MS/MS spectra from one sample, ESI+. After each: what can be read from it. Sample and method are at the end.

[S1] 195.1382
89.0604 80
95.0863 29 C7H11+ loss of C5H8O2
107.0860 30 C8H11+ loss of C4H8O2
121.1017 55 C9H13+ loss of C3H6O2
135.1172 54 C10H15+ loss of C2H4O2
137.0968 100 C9H13O+ loss of C3H6O
149.0963 36 C10H13O+ loss of C2H6O
153.0917 23 C9H13O2+ loss of C3H6
154.1205 57
195.1378 33 C12H19O2+ precursor
Likely formula C12H18O2 ([M+H]+, ion C12H19O2+). RT = 119 s Energy setting: 30.

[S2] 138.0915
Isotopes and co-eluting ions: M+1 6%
92.1030 1
93.0705 1 C7H9+ loss of CH3NO
96.0815 1 C6H10N+ loss of C2H2O
96.0887 1
110.0971 1 C7H12N+ loss of CO
120.0810 1 C8H10N+ loss of H2O
138.0915 100 C8H12NO+ precursor
The ion is C8H12NO+. RT = 119 s Energy setting: 30.

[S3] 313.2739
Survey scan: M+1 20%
57.0345 24 C3H5O+
57.0708 55 C4H9+
71.0864 66 C5H11+
81.0705 19 C6H9+
85.1020 37 C6H13+
91.0549 32 C7H7+
92.1023 41
95.0862 36 C7H11+
109.1017 41 C8H13+
313.2740 100 C19H37O3+ precursor
The ion is C19H37O3+. RT = 142 s Energy setting: 30.

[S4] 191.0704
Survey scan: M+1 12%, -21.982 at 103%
92.1049 4
121.0289 3
135.0802 4
149.0235 100 C8H5O3+ loss of C3H6
The ion is C11H11O3+. RT = 132 s Energy setting: 30.
Candidates for C11H12O4 [M+H-H2O]+, with the chance of each: 2-propoxycarbonylbenzoic acid, CCCOC(=O)c1ccccc1C(=O)O: 0.19; other: 0.81

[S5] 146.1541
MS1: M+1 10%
58.0661 21 C3H8N+ loss of C5H12O
62.0610 4 C2H8NO+ loss of C6H12
86.0971 53 C5H12N+ loss of C3H8O
90.0919 2 C4H12NO+ loss of C4H8
100.1127 29 C6H14N+ loss of C2H6O
104.1076 49 C5H14NO+ loss of C3H6
114.1283 2
128.1437 6 C8H18N+ loss of H2O
129.1514 3
146.1541 100 C8H20NO+ precursor
Likely formula C8H19NO ([M+H]+, ion C8H20NO+). Likely class: Organonitrogen compounds. RT = 140 s Energy setting: 30.
Candidates for C8H19NO [M+H]+, with the chance of each: N-ethyl-N-propylpropan-1-amine oxide, CCC[N+]([O-])(CC)CCC: 0.31; CCCC[N+](C)([O-])CCC (in silico): 0.06; other: 0.63

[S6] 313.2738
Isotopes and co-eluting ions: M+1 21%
57.0344 23 C3H5O+
57.0708 67 C4H9+
69.0707 13 C5H9+
71.0864 61 C5H11+
81.0706 20 C6H9+
83.0863 23 C6H11+
85.1019 45 C6H13+
95.0861 34 C7H11+
109.1017 21 C8H13+
313.2738 100 C19H37O3+ precursor
The ion is C19H37O3+. RT = 124 s Energy setting: 30.

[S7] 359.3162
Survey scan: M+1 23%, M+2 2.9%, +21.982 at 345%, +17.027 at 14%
57.0709 92 C4H9+
67.0552 20 C5H7+
71.0864 100 C5H11+
81.0707 41 C6H9+
83.0863 32 C6H11+
85.1019 70 C6H13+
95.0862 68 C7H11+
97.1018 34 C7H13+
109.1017 41 C8H13+
341.3051 46
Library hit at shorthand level: MG 18:0 | C21H42O4 | [M+H]+. RT = 129 s Energy setting: 30.

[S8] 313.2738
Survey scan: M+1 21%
57.0344 20 C3H5O+
57.0709 88 C4H9+
71.0864 75 C5H11+
81.0706 22 C6H9+
83.0862 26 C6H11+
85.1019 57 C6H13+
91.0550 19 C7H7+
95.0861 46 C7H11+
109.1016 23 C8H13+
313.2739 100 C19H37O3+ precursor
The ion is C19H37O3+. Possibly formed in the source. RT = 133 s Energy setting: 30.

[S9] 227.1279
69.0708 38 C5H9+ loss of C7H10O4
95.0862 46 C7H11+ loss of C5H8O4
107.0862 41 C8H11+ loss of C4H8O4
109.0652 39 C7H9O+ loss of C5H10O3
109.1016 42 C8H13+ loss of C4H6O4
121.1015 64 C9H13+ loss of C3H6O4
123.0810 100 C8H11O+ loss of C4H8O3
149.0961 35 C10H13O+ loss of C2H6O3
151.1483 37
169.0858 30
Likely formula C12H18O4 ([M+H]+, ion C12H19O4+). RT = 133 s Energy setting: 30.
Candidates for C12H18O4 [M+H]+, with the chance of each: bis(prop-2-enyl) hexanedioate, C=CCOC(=O)CCCCC(=O)OCC=C: 0.26; [(2E,6E)-8-acetyloxyocta-2,6-dienyl] acetate, CC(=O)OCC=CCCC=CCOC(C)=O: 0.06; bis(prop-2-enyl) 2-methylpentanedioate, C=CCOC(=O)CCC(C)C(=O)OCC=C: 0.05; 5-oxo-3,3-bis(2-oxopropyl)hexanal, CC(=O)CC(CC=O)(CC(C)=O)CC(C)=O: 0.03; other: 0.60

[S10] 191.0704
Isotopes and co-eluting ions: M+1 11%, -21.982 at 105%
121.1014 4
135.0804 4
149.0235 100 C8H5O3+ loss of C3H6
The ion is C11H11O3+. RT = 120 s Energy setting: 30.
Candidates for C11H12O4 [M+H-H2O]+, with the chance of each: 2-propoxycarbonylbenzoic acid, CCCOC(=O)c1ccccc1C(=O)O: 0.40; other: 0.60

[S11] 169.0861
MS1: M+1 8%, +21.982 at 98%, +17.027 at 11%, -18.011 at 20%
81.0707 42 C6H9+ loss of C3H4O3
86.0972 8
92.1053 8
109.0653 100 C7H9O+ loss of C2H4O2
111.0444 13 C6H7O2+ loss of C3H6O
123.0808 43 C8H11O+ loss of CH2O2
123.1173 9
127.0755 11 C7H11O2+ loss of C2H2O
127.0950 8
169.0860 9 C9H13O3+ precursor
The ion is C9H13O3+. RT = 124 s Energy setting: 30.

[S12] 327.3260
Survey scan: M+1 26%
57.0708 71 C4H9+
67.0551 35 C5H7+
69.0706 31 C5H9+
71.0863 62 C5H11+
85.1022 42 C6H13+
89.0606 52
95.0861 100 C7H11+
97.1020 40 C7H13+
98.9847 80
285.2791 91
Likely formula C21H42O2 ([M+H]+, ion C21H43O2+). RT = 140 s Energy setting: 30.
Candidates for C21H42O2 [M+H]+, with the chance of each: propan-2-yl octadecanoate, CCCCCCCCCCCCCCCCCC(=O)OC(C)C: 0.08; propyl octadecanoate, CCCCCCCCCCCCCCCCCC(=O)OCCC: 0.05; other: 0.87

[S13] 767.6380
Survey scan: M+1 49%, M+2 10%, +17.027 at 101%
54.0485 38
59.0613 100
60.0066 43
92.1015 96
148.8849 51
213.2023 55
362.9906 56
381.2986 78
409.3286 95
Not annotated. RT = 145 s Energy setting: 30.

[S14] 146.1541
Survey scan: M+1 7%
58.0661 24 C3H8N+ loss of C5H12O
62.0609 4 C2H8NO+ loss of C6H12
86.0972 48 C5H12N+ loss of C3H8O
92.1039 2
100.1127 28 C6H14N+ loss of C2H6O
104.1076 49 C5H14NO+ loss of C3H6
114.1281 2 C7H16N+ loss of CH4O
128.1434 5 C8H18N+ loss of H2O
129.1513 3
146.1541 100 C8H20NO+ precursor
Likely formula C8H19NO ([M+H]+, ion C8H20NO+). Likely class: Organonitrogen compounds. RT = 122 s Energy setting: 30.
Candidates for C8H19NO [M+H]+, with the chance of each: N-ethyl-N-propylpropan-1-amine oxide, CCC[N+]([O-])(CC)CCC: 0.31; CCCC[N+](C)([O-])CCC (in silico): 0.06; other: 0.63

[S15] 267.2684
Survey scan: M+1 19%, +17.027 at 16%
57.0709 100 C4H9+
67.0551 39 C5H7+
69.0706 28 C5H9+ loss of C13H26O
71.0863 74 C5H11+ loss of C13H24O
81.0707 52 C6H9+ loss of C12H26O
83.0864 30 C6H11+ loss of C12H24O
85.1019 41 C6H13+ loss of C12H22O
95.0861 84 C7H11+ loss of C11H24O
98.9851 27
109.1018 53 C8H13+ loss of C10H22O
The ion is C18H35O+. RT = 139 s Energy setting: 30.

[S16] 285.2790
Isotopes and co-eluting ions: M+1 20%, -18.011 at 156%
56.8927 34
57.0708 100 C4H9+
71.0863 77 C5H11+
81.0706 43 C6H9+
89.0605 52
92.1037 92
95.0857 71 C7H11+ loss of C11H26O2
189.7892 43
The ion is C18H37O2+. RT = 140 s Energy setting: 30.

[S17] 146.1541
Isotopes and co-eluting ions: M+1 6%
58.0661 22 C3H8N+ loss of C5H12O
62.0608 4 C2H8NO+ loss of C6H12
86.0972 54 C5H12N+ loss of C3H8O
90.0919 3 C4H12NO+ loss of C4H8
92.1015 2
100.1127 34 C6H14N+ loss of C2H6O
104.1075 50 C5H14NO+ loss of C3H6
128.1073 2
128.1437 7 C8H18N+ loss of H2O
146.1541 100 C8H20NO+ precursor
Likely formula C8H19NO ([M+H]+, ion C8H20NO+). Likely class: Organonitrogen compounds. RT = 131 s Energy setting: 30.
Candidates for C8H19NO [M+H]+, with the chance of each: N-ethyl-N-propylpropan-1-amine oxide, CCC[N+]([O-])(CC)CCC: 0.31; CCCC[N+](C)([O-])CCC (in silico): 0.06; other: 0.63

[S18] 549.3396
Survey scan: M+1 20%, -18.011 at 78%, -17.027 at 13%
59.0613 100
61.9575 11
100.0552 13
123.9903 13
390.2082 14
Unknown. RT = 127 s Energy setting: 30.

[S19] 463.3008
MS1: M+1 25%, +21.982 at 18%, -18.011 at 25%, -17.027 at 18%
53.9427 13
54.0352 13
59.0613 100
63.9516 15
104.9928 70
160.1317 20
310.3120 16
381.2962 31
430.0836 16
Unknown. RT = 132 s Energy setting: 30.

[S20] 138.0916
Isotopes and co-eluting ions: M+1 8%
92.1039 1
95.0735 1
96.0814 1 C6H10N+ loss of C2H2O
110.0967 1 C7H12N+ loss of CO
121.0892 1 C8H11N+•
138.0915 100 C8H12NO+ precursor
The ion is C8H12NO+. RT = 128 s Energy setting: 30.

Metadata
Sample origin: Homo sapiens
MS platform: Thermo Q Exactive Orbitrap
Strain: A375
Extract: methanol
Method: positive ion mode, C18 reversed phase
Material: melanoma cells
Sample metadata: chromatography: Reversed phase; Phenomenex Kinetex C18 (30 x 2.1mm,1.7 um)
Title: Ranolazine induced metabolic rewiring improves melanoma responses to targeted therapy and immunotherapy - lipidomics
